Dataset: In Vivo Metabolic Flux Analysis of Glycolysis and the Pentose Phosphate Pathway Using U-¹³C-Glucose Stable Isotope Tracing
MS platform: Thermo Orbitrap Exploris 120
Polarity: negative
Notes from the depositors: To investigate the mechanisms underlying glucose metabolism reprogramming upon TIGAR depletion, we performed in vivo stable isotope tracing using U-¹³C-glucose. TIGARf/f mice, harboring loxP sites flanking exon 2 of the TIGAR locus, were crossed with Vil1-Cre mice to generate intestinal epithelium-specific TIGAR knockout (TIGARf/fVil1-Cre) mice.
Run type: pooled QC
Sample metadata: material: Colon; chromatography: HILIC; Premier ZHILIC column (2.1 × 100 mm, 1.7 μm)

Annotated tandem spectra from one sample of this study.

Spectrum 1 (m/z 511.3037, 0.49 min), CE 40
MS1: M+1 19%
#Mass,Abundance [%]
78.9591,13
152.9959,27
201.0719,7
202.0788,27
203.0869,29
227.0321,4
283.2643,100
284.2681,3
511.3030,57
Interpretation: lysophosphatidylglycerol; LPG 18:0; C24H49O9P; [M-H]-.

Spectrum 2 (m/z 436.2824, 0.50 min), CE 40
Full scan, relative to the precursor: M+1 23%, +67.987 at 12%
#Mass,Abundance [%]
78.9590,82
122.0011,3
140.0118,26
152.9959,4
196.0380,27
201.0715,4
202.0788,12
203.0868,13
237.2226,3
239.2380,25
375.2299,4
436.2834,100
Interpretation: The ion is C21H43NO6P-. Likely class: Glycerophospholipids.

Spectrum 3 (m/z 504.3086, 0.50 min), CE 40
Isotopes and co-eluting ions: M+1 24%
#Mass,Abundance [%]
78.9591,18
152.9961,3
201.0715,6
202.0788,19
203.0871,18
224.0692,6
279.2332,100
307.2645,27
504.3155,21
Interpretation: lysophosphatidylethanolamine; LPE 20:2; C25H48NO7P; [M-H]-. Double-bond position and branching are not determined.

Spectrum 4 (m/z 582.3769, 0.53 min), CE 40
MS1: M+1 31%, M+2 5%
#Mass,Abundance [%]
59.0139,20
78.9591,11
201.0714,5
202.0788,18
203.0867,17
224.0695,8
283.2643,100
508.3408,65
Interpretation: C26H54NO7P, [M+CH3COO]-: LPC 18:0 or an isomer (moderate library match). The spectrum gives chain length, not branching or attachment site. Compound class: lysophosphatidylcholine.

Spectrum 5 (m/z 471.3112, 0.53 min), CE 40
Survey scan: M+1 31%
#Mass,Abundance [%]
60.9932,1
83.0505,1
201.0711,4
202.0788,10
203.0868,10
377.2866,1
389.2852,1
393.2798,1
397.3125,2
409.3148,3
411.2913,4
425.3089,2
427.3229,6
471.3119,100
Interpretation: The ion is C29H43O5-.

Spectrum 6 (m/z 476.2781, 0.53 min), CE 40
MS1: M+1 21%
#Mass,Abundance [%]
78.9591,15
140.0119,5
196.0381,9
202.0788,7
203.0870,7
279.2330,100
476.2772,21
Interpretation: LPE 18:2, C23H44NO7P, [M-H]-; lysophosphatidylethanolamine by its class-specific fragments.

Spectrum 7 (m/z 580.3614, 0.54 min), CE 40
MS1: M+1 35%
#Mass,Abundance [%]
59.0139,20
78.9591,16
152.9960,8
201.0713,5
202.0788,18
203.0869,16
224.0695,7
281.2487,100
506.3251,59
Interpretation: The ion is C28H55NO9P-. Likely class: Glycerophospholipids.

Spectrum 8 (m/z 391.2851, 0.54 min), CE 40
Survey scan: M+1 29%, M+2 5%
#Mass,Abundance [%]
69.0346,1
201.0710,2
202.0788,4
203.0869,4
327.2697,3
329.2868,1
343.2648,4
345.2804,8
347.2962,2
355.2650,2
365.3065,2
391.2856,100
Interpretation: Formula C24H40O4, ion [M-H]-. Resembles Deoxycholic acid (CC(CCC(=O)O)C1CCC2C3CCC4CC(O)CCC4(C)C3CC(O)C12C) but not peak for peak; possibly an isomer. The isomer ChenoDeoxyCholic acid (CC(CCC(=O)O)C1CCC2C3C(O)CC4CC(O)CCC4(C)C3CCC12C) fits about as well. (Lipids and lipid-like molecules / Steroids and steroid derivatives)

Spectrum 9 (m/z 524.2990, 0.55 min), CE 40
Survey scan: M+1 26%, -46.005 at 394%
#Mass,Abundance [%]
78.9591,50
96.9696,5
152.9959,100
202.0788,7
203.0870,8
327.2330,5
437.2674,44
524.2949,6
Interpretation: Lipid LPS 18:0 (C24H48NO9P, [M-H]-), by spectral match. Branching and the place of the chain on the backbone are not determined. (lysophosphatidylserine)

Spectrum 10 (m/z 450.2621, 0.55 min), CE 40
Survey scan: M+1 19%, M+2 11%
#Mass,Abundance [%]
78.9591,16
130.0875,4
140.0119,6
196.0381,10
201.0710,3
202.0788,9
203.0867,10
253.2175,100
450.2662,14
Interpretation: lysophosphatidylethanolamine; LPE 16:1; C21H42NO7P; [M-H]-. Double-bond position and branching are not determined.

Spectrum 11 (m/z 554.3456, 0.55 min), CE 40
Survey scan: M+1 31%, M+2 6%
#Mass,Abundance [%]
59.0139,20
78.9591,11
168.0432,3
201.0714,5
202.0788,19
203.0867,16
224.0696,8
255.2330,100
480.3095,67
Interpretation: The ion is C26H53NO9P-. Likely class: Glycerophospholipids.

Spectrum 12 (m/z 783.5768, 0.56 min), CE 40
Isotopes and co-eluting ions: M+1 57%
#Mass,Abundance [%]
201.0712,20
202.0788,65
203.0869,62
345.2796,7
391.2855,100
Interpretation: The ion is C48H79O8-. Likely class: Steroids and steroid derivatives. This ion alone may not settle the call.

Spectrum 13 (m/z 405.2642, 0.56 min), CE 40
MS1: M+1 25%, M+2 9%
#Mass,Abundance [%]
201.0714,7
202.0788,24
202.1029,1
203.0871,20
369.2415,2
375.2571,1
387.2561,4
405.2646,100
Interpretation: Formula only (level 4): C24H38O5, [M-H]-.

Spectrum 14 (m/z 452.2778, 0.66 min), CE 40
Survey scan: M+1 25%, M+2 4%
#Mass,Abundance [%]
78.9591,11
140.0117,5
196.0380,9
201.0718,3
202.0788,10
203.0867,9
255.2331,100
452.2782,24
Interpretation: [M-H]- of LPE 16:0, C21H44NO7P (rule-based lipid annotation).

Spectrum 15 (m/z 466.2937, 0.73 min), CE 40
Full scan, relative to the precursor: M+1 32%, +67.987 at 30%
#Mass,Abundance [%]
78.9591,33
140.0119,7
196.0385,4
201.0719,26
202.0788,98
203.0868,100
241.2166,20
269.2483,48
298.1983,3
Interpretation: Fragments are those of a lysophosphatidylethanolamine. Mass fits LPE 17:0, C22H46NO7P, as [M-H]-. Branching and the place of the chain on the backbone are not determined.

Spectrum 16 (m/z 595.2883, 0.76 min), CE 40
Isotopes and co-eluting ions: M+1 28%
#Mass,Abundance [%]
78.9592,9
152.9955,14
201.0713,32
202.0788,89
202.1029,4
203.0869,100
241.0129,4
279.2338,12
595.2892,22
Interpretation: [M-H]- of LPI 18:2, C27H49O12P (rule-based lipid annotation).

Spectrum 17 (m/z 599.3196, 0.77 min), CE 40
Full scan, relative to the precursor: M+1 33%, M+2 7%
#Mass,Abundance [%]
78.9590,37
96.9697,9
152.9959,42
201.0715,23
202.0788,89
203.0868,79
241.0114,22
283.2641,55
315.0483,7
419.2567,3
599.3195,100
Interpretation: [M-H]- of LPI 18:0, C27H53O12P (rule-based lipid annotation). Branching and the place of the chain on the backbone are not determined.

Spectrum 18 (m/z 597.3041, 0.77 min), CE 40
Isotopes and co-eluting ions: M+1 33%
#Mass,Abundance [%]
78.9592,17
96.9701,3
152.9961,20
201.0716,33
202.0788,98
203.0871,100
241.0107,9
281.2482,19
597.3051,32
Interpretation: lysophosphatidylinositol; LPI 18:1; C27H51O12P; [M-H]-. Double-bond position and branching are not determined.

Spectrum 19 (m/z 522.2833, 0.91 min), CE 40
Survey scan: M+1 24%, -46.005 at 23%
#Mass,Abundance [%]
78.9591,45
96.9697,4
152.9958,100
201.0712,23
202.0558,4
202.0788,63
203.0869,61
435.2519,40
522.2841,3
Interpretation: The ion is C24H45NO9P-. Likely class: Glycerophospholipids.

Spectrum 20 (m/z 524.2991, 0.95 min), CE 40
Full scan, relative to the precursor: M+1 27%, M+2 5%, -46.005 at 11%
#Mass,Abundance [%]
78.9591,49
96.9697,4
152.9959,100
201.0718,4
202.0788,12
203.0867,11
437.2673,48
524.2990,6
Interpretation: LPS 18:0, C24H48NO9P, [M-H]- (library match). Branching and the place of the chain on the backbone are not determined. Compound class: lysophosphatidylserine.
